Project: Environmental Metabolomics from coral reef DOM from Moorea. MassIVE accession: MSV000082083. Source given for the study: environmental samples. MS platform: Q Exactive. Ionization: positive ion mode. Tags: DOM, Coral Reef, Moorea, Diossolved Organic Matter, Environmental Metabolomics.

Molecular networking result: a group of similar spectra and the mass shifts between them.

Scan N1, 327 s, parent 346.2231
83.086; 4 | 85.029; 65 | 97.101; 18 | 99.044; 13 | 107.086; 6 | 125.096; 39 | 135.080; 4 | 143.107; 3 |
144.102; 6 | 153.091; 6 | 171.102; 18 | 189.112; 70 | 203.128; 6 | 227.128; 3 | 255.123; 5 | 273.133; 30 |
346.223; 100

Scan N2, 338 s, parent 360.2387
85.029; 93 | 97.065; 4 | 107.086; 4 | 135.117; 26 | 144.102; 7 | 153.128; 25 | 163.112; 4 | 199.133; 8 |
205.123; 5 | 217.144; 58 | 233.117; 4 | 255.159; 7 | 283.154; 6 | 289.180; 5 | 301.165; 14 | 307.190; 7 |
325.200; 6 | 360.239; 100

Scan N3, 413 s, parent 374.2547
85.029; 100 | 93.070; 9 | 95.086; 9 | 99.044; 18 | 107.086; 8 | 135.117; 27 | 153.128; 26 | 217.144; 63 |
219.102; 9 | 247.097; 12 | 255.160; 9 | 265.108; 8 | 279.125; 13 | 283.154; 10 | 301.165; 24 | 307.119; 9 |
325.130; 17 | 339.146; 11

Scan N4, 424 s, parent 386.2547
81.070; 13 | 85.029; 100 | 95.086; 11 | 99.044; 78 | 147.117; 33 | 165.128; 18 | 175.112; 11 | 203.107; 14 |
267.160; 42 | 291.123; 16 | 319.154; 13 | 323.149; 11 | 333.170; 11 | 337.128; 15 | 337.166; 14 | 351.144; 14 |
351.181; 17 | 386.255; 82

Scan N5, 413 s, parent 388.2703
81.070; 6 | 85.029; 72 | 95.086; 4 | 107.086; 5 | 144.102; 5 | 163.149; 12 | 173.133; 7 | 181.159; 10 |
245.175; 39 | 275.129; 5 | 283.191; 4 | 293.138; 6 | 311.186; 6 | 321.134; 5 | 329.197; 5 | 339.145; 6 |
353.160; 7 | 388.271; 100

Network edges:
N2 to N3: +14.016, +CH2
N1 to N3: +28.032, +C2H4
N3 to N4: +12.000, +C
N2 to N5: +28.032, +C2H4

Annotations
N3: Level 3: CAR 12:1;O2 | C19H35NO6 | [M+H]+.
N2: CAR 11:1;O2, C18H33NO6, [M+H]+; acylcarnitine by its class-specific fragments.
N1: acylcarnitine; CAR 10:1;O2; C17H31NO6; [M+H]+. Only the carbons, unsaturation and extra oxygens of the chain are known.
N4: Level 3: CAR 13:2;O2 | C20H35NO6 | [M+H]+. Only the carbons, unsaturation and extra oxygens of the chain are known.
N5: CAR 13:1;O2, C20H37NO6, [M+H]+; acylcarnitine by its class-specific fragments.
